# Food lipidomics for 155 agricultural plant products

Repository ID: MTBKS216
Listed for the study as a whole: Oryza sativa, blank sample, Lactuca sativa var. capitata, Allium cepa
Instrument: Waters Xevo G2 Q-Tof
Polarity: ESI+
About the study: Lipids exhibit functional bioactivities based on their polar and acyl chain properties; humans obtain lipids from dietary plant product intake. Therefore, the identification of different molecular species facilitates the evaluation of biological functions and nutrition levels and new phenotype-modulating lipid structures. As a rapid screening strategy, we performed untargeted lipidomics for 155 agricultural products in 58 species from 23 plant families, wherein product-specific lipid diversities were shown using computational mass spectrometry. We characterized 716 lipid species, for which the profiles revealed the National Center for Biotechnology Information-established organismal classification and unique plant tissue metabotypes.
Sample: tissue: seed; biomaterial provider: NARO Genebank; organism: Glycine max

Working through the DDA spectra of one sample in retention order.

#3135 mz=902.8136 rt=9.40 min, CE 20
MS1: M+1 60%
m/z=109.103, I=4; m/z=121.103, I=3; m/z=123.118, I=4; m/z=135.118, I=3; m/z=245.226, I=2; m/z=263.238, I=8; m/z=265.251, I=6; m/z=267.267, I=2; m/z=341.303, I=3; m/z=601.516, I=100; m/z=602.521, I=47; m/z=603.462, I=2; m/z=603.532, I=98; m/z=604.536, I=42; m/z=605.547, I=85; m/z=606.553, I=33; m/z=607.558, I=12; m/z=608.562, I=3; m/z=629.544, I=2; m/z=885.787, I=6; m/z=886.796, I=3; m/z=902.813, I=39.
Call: Level 3: TG 54:3 | C57H104O6 | [M+NH4]+.
Peak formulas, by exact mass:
- 902.813 = C57H108NO6+ precursor
- 885.787 = C57H105O6+ loss of NH3
- 605.547 = C39H73O4+
- 603.532 = C39H71O4+
- 601.516 = C39H69O4+
- 265.251 = C18H33O+
- 263.238 = C18H31O+

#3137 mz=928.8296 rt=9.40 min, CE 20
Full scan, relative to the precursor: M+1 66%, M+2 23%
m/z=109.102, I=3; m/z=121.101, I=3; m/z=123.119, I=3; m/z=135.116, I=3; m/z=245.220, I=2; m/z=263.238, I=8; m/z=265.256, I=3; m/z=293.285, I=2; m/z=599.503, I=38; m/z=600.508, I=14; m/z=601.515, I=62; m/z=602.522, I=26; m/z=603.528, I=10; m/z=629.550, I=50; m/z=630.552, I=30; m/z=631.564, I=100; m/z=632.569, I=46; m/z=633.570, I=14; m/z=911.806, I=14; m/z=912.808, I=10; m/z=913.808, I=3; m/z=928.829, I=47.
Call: Level 3: TG 56:4 | C59H106O6 | [M+NH4]+.
Peak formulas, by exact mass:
- 928.829 = C59H110NO6+ precursor
- 911.806 = C59H107O6+ loss of NH3
- 631.564 = C41H75O4+
- 629.550 = C41H73O4+
- 599.503 = C39H67O4+
- 263.238 = C18H31O+

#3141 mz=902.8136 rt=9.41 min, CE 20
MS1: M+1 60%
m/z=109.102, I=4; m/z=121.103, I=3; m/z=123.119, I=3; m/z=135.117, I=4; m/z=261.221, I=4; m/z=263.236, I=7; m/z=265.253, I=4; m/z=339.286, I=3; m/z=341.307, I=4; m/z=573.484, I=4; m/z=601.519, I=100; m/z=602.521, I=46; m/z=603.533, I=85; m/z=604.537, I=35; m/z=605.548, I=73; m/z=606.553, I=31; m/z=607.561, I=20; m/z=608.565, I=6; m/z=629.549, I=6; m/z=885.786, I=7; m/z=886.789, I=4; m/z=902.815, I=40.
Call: triacylglycerol; TG 54:3; C57H104O6; [M+NH4]+.
Peak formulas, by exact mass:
- 902.815 = C57H108NO6+ precursor
- 886.789 = C56H104NO6+ loss of CH4
- 885.786 = C57H105O6+ loss of NH3
- 629.549 = C41H73O4+
- 605.548 = C39H73O4+
- 603.533 = C39H71O4+
- 601.519 = C39H69O4+
- 573.484 = C37H65O4+
- 341.307 = C21H41O3+
- 265.253 = C18H33O+
- 263.236 = C18H31O+
- 261.221 = C18H29O+
- 109.102 = C8H13+

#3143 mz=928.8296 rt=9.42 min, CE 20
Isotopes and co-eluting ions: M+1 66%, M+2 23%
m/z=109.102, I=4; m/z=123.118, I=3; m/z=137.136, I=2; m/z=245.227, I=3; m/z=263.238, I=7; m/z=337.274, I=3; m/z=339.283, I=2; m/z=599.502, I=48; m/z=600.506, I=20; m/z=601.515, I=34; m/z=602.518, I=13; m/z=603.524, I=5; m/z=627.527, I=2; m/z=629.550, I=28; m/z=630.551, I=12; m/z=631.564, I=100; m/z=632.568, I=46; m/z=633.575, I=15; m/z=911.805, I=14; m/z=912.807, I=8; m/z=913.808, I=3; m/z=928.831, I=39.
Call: triacylglycerol; TG 56:4; C59H106O6; [M+NH4]+. Only the total of carbons and double bonds is known.
Peak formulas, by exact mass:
- 928.831 = C59H110NO6+ precursor
- 912.807 = C58H106NO6+ loss of CH4
- 911.805 = C59H107O6+ loss of NH3
- 631.564 = C41H75O4+
- 629.550 = C41H73O4+
- 599.502 = C39H67O4+
- 263.238 = C18H31O+
- 109.102 = C8H13+

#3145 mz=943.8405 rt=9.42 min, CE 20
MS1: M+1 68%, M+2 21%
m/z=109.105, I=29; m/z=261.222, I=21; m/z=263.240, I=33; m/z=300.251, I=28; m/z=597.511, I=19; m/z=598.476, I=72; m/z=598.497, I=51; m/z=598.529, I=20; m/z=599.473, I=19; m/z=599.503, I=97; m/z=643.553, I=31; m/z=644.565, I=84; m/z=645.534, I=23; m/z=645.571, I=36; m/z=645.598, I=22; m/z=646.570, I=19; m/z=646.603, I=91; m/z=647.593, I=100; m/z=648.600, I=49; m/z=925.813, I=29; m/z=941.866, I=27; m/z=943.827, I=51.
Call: The ion is C59H111N2O6+. This ion alone may not settle the call.
Peak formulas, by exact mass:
- 925.813 = C59H107NO6+•
- 647.593 = C37H79N2O6+
- 646.603 = C41H78N2O3+•
- 645.534 = C40H71NO5+•
- 643.553 = C41H73NO4+•
- 599.503 = C39H67O4+
- 598.497 = C39H66O4+•
- 597.511 = C36H69O6+
- 261.222 = C18H29O+

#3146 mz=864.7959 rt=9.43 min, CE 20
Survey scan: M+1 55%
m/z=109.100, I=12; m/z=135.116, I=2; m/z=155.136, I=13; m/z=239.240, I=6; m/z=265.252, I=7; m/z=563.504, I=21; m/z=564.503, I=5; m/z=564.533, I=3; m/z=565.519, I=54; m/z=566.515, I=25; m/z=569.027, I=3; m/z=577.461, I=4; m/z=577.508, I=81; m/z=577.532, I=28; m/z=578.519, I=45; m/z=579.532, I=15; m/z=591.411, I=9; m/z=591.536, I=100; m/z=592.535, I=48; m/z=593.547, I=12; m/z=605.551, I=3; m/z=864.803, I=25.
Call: The ion is C54H106NO6+. Likely class: Glycerolipids.
Peak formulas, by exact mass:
- 864.803 = C54H106NO6+ precursor
- 593.547 = C38H73O4+
- 591.536 = C38H71O4+
- 579.532 = C37H71O4+
- 577.508 = C36H67NO4+•
- 566.515 = C35H68NO4+
- 565.519 = C36H69O4+
- 563.504 = C36H67O4+
- 265.252 = C18H33O+
- 109.100 = C8H13+

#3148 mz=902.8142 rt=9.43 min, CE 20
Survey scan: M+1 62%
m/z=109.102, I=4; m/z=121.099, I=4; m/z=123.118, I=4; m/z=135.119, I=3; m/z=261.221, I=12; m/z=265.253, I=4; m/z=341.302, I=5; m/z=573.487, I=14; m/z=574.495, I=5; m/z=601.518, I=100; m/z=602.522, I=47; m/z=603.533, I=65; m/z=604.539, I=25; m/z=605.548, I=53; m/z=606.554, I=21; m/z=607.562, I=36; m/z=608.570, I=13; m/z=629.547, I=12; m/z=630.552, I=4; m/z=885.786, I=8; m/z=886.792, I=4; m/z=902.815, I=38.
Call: [M+NH4]+ of TG 54:3, C57H104O6 (rule-based lipid annotation). Only the total of carbons and double bonds is known.
Peak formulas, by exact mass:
- 902.815 = C57H108NO6+ precursor
- 885.786 = C57H105O6+ loss of NH3
- 629.547 = C41H73O4+
- 607.562 = C39H75O4+
- 605.548 = C39H73O4+
- 603.533 = C39H71O4+
- 601.518 = C39H69O4+
- 573.487 = C37H65O4+
- 261.221 = C18H29O+
- 109.102 = C8H13+

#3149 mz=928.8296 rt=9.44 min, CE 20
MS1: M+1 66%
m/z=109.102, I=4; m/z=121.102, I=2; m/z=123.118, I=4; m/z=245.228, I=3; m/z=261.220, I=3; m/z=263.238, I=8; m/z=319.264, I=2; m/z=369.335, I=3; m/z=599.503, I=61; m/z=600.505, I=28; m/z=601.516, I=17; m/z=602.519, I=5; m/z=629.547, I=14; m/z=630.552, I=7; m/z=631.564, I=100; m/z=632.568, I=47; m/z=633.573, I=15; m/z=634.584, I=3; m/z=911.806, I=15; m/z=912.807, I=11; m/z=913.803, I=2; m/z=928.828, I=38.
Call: [M+NH4]+ of TG 56:4, C59H106O6 (rule-based lipid annotation). Only the total of carbons and double bonds is known.
Peak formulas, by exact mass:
- 928.828 = C59H110NO6+ precursor
- 911.806 = C59H107O6+ loss of NH3
- 631.564 = C41H75O4+
- 601.516 = C39H69O4+
- 599.503 = C39H67O4+
- 263.238 = C18H31O+

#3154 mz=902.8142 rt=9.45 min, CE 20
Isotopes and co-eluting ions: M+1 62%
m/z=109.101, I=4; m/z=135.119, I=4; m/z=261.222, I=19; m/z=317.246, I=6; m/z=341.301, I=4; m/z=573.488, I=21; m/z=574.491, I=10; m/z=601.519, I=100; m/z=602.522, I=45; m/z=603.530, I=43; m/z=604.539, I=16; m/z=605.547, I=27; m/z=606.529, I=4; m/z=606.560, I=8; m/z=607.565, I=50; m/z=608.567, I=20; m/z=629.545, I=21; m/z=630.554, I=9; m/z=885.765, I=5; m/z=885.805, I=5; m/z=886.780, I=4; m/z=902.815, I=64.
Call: Lipid: TG 54:3 (C57H104O6, [M+NH4]+).
Peak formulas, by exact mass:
- 902.815 = C57H108NO6+ precursor
- 607.565 = C39H75O4+
- 601.519 = C39H69O4+
- 573.488 = C37H65O4+
- 317.246 = C21H33O2+
- 261.222 = C18H29O+

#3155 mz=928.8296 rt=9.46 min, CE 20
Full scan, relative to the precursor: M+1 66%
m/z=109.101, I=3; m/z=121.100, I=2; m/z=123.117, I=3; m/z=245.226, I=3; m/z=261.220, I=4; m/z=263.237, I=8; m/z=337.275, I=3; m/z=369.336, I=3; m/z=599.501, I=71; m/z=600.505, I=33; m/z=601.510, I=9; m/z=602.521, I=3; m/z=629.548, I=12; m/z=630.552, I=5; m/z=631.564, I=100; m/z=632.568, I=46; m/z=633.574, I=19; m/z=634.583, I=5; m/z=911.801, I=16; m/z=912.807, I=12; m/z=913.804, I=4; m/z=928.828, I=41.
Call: Level 3: TG 56:4 | C59H106O6 | [M+NH4]+. Sum composition; the individual chains are not resolved.
Peak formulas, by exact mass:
- 928.828 = C59H110NO6+ precursor
- 631.564 = C41H75O4+
- 629.548 = C41H73O4+
- 599.501 = C39H67O4+
- 263.237 = C18H31O+

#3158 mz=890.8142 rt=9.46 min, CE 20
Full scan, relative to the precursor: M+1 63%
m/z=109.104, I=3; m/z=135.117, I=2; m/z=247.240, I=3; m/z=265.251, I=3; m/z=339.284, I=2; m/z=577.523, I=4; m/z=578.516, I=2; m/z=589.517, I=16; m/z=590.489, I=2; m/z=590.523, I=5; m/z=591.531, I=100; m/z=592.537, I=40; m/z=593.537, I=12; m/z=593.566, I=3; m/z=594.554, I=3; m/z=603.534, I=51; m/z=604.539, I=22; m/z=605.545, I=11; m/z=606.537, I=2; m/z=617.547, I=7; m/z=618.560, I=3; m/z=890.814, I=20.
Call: triacylglycerol; TG 53:2; C56H104O6; [M+NH4]+.
Peak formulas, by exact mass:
- 890.814 = C56H108NO6+ precursor
- 617.547 = C40H73O4+
- 603.534 = C39H71O4+
- 589.517 = C38H69O4+

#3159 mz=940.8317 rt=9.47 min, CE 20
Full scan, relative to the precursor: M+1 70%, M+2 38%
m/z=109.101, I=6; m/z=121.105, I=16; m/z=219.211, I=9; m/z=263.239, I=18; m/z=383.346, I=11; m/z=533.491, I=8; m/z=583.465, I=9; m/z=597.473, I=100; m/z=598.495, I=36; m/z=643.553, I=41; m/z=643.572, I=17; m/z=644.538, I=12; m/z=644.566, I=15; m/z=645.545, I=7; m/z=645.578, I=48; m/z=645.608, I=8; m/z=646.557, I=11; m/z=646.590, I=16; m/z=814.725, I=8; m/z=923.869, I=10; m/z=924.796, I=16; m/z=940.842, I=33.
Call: The ion is C60H110NO6+. Likely class: Glycerolipids.
Peak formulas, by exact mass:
- 940.842 = C60H110NO6+ precursor
- 924.796 = C59H106NO6+ loss of CH4
- 814.725 = C52H96NO5+
- 646.590 = C42H78O4+•
- 645.578 = C42H77O4+
- 645.545 = C41H73O5+
- 644.538 = C41H72O5+•
- 643.553 = C41H73NO4+•
- 598.495 = C39H66O4+•
- 597.473 = C38H63NO4+•
- 533.491 = C35H65O3+
- 219.211 = C16H27+
- 109.101 = C8H13+

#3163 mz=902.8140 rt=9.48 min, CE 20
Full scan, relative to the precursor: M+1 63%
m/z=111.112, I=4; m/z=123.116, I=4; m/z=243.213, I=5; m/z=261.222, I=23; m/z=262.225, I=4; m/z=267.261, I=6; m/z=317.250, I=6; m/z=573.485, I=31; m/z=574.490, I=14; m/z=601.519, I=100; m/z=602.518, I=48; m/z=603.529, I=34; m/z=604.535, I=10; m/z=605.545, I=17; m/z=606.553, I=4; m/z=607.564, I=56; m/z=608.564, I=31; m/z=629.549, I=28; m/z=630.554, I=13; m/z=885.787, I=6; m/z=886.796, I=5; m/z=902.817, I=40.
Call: The ion is C57H108NO6+. Likely class: Glycerolipids.
Peak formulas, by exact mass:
- 902.817 = C57H108NO6+ precursor
- 885.787 = C57H105O6+ loss of NH3
- 629.549 = C41H73O4+
- 608.564 = C38H74NO4+
- 607.564 = C39H75O4+
- 601.519 = C39H69O4+
- 573.485 = C37H65O4+
- 261.222 = C18H29O+

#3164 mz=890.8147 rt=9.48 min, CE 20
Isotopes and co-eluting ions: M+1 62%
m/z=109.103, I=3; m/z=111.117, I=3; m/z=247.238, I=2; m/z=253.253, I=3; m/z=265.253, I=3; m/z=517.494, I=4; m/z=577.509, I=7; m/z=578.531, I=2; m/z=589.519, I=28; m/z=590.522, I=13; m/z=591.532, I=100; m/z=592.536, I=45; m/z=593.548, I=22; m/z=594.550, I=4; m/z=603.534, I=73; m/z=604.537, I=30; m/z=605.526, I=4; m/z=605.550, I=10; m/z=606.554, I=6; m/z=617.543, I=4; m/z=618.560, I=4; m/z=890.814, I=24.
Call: [M+NH4]+ of TG 53:2, C56H104O6 (rule-based lipid annotation).
Peak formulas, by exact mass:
- 890.814 = C56H108NO6+ precursor
- 605.550 = C39H73O4+
- 603.534 = C39H71O4+
- 593.548 = C38H73O4+
- 591.532 = C38H71O4+
- 589.519 = C38H69O4+

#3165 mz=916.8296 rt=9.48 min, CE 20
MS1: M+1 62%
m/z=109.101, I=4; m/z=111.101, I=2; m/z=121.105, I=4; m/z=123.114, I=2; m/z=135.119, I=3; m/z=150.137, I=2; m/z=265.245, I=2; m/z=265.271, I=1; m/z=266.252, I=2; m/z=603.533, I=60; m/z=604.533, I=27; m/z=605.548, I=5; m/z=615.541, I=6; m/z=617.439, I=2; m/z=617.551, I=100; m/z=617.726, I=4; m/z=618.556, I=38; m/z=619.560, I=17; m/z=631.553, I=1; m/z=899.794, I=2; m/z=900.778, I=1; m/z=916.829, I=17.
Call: The ion is C58H110NO6+.
Peak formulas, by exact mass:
- 916.829 = C58H110NO6+ precursor
- 617.551 = C40H73O4+
- 605.548 = C39H73O4+
- 604.533 = C38H70NO4+
- 603.533 = C39H71O4+
- 109.101 = C8H13+

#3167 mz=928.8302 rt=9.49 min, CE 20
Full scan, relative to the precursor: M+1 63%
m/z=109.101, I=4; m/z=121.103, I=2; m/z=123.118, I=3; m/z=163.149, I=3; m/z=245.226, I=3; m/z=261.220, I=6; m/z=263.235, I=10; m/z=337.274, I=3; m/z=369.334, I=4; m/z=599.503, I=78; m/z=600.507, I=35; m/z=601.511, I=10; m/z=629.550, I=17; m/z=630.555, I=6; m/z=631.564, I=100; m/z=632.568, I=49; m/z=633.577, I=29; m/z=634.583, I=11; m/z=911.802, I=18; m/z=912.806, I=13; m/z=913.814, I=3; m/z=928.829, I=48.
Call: Lipid: TG 56:4 (C59H106O6, [M+NH4]+). Sum composition; the individual chains are not resolved.
Peak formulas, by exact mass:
- 928.829 = C59H110NO6+ precursor
- 912.806 = C58H106NO6+ loss of CH4
- 911.802 = C59H107O6+ loss of NH3
- 631.564 = C41H75O4+
- 629.550 = C41H73O4+
- 599.503 = C39H67O4+
- 263.235 = C18H31O+
- 261.220 = C18H29O+
- 109.101 = C8H13+

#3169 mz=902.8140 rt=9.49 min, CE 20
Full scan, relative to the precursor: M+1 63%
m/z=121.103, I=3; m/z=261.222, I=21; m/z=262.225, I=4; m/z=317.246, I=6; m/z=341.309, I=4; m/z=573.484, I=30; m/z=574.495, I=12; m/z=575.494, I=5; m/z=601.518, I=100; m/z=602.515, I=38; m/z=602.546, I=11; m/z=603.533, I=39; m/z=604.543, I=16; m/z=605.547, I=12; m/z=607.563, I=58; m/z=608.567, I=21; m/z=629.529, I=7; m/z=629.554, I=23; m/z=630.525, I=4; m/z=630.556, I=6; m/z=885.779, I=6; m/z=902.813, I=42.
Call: The ion is C57H108NO6+.
Peak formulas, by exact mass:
- 902.813 = C57H108NO6+ precursor
- 629.554 = C41H73O4+
- 607.563 = C39H75O4+
- 605.547 = C39H73O4+
- 604.543 = C39H72O4+•
- 603.533 = C39H71O4+
- 602.515 = C38H68NO4+
- 601.518 = C39H69O4+
- 574.495 = C37H66O4+•
- 573.484 = C37H65O4+
- 317.246 = C21H33O2+
- 261.222 = C18H29O+

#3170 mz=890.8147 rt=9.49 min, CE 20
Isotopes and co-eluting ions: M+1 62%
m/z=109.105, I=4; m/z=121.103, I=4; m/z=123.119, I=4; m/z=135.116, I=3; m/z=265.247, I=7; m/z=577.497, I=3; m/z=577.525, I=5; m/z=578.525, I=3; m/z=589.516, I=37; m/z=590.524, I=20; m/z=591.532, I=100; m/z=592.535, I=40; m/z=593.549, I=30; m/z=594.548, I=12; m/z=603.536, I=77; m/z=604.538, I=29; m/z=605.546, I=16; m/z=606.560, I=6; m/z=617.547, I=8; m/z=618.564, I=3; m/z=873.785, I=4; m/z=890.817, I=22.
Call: triacylglycerol; TG 53:2; C56H104O6; [M+NH4]+. Only the total of carbons and double bonds is known.
Peak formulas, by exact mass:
- 890.817 = C56H108NO6+ precursor
- 617.547 = C40H73O4+
- 603.536 = C39H71O4+
- 594.548 = C37H72NO4+
- 593.549 = C38H73O4+
- 591.532 = C38H71O4+
- 590.524 = C38H70O4+•
- 589.516 = C38H69O4+

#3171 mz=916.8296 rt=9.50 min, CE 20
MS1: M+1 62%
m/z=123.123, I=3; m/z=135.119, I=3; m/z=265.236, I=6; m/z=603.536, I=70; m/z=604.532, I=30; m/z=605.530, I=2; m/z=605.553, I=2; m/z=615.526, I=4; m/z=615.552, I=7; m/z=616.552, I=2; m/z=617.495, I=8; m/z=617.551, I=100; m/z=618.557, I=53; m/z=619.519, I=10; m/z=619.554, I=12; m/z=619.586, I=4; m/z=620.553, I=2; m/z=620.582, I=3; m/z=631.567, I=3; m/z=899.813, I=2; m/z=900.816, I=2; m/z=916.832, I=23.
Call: The ion is C58H110NO6+.
Peak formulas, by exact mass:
- 916.832 = C58H110NO6+ precursor
- 619.554 = C39H73NO4+•
- 619.519 = C38H69NO5+•
- 618.557 = C40H74O4+•
- 617.551 = C40H73O4+
- 615.552 = C37H75O6+
- 604.532 = C38H70NO4+
- 603.536 = C39H71O4+

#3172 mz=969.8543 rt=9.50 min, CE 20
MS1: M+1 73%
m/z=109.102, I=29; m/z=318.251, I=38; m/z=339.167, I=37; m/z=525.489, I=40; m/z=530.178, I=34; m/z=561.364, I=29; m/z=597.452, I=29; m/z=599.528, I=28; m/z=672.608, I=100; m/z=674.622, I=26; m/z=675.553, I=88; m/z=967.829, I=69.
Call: The ion is C61H113N2O6+. This ion alone may not settle the call.
Peak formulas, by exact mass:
- 675.553 = C42H75O6+
- 674.622 = C44H82O4+•
- 672.608 = C44H80O4+•
- 339.167 = C17H25NO6+•
- 109.102 = C8H13+

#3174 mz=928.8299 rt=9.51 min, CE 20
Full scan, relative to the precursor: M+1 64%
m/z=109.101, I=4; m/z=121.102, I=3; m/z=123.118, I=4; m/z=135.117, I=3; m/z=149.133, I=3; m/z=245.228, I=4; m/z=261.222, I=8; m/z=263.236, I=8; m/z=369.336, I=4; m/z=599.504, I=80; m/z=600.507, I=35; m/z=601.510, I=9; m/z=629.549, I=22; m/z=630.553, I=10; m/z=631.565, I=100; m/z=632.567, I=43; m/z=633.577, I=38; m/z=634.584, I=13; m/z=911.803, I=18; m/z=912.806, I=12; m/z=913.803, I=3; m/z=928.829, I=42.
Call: Lipid: TG 56:4 (C59H106O6, [M+NH4]+).
Peak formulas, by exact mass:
- 928.829 = C59H110NO6+ precursor
- 912.806 = C58H106NO6+ loss of CH4
- 911.803 = C59H107O6+ loss of NH3
- 631.565 = C41H75O4+
- 629.549 = C41H73O4+
- 599.504 = C39H67O4+
- 369.336 = C23H45O3+
- 263.236 = C18H31O+
- 261.222 = C18H29O+
- 109.101 = C8H13+

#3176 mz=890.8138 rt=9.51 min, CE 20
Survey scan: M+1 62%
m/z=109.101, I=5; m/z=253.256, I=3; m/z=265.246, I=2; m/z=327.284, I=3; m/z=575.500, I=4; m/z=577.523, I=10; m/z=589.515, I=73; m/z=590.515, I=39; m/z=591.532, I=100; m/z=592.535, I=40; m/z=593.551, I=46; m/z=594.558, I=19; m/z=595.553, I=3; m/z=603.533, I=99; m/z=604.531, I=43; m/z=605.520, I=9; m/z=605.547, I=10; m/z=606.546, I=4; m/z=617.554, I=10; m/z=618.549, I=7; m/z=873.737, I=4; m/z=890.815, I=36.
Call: The ion is C56H108NO6+.
Peak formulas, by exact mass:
- 890.815 = C56H108NO6+ precursor
- 618.549 = C39H72NO4+
- 606.546 = C38H72NO4+
- 605.547 = C39H73O4+
- 604.531 = C38H70NO4+
- 603.533 = C39H71O4+
- 593.551 = C38H73O4+
- 591.532 = C38H71O4+
- 590.515 = C37H68NO4+
- 577.523 = C37H69O4+
- 109.101 = C8H13+

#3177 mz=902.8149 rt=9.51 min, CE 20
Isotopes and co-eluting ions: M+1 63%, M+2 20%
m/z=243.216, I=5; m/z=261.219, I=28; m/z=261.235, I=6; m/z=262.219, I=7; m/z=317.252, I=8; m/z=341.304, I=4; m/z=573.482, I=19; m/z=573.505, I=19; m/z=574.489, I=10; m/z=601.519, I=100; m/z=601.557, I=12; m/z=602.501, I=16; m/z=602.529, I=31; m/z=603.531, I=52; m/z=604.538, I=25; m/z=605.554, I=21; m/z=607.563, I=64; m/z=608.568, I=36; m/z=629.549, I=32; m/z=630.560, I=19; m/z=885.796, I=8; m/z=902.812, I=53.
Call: [M+NH4]+ of TG 54:3, C57H104O6 (rule-based lipid annotation). Only the total of carbons and double bonds is known.
Peak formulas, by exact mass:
- 902.812 = C57H108NO6+ precursor
- 630.560 = C41H74O4+•
- 629.549 = C41H73O4+
- 607.563 = C39H75O4+
- 605.554 = C39H73O4+
- 603.531 = C39H71O4+
- 602.529 = C39H70O4+•
- 601.557 = C40H73O3+
- 601.519 = C39H69O4+
- 341.304 = C21H41O3+

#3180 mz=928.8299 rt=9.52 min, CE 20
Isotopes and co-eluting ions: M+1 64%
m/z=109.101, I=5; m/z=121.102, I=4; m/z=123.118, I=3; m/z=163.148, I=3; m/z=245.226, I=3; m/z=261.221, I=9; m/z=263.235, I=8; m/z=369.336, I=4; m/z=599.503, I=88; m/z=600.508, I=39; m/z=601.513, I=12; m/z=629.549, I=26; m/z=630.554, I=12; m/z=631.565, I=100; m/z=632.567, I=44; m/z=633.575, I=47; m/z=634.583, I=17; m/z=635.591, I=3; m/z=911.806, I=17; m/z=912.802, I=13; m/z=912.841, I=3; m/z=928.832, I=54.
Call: Lipid: TG 56:4 (C59H106O6, [M+NH4]+).
Peak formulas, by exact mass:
- 928.832 = C59H110NO6+ precursor
- 912.802 = C58H106NO6+ loss of CH4
- 911.806 = C59H107O6+ loss of NH3
- 631.565 = C41H75O4+
- 629.549 = C41H73O4+
- 599.503 = C39H67O4+
- 369.336 = C23H45O3+
- 263.235 = C18H31O+
- 261.221 = C18H29O+
- 109.101 = C8H13+

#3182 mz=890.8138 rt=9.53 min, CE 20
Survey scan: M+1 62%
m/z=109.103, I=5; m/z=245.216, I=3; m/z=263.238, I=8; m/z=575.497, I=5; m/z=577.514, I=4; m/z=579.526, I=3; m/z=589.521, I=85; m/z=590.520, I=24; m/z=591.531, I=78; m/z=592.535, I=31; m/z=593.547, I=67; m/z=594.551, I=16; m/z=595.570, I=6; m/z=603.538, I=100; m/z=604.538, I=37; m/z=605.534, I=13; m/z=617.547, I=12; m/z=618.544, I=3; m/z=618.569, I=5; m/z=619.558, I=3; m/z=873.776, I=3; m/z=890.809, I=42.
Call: Level 3: TG 53:2 | C56H104O6 | [M+NH4]+. Sum composition; the individual chains are not resolved.
Peak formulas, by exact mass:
- 890.809 = C56H108NO6+ precursor
- 618.569 = C36H76NO6+
- 603.538 = C39H71O4+
- 593.547 = C38H73O4+
- 591.531 = C38H71O4+
- 589.521 = C38H69O4+
- 263.238 = C18H31O+
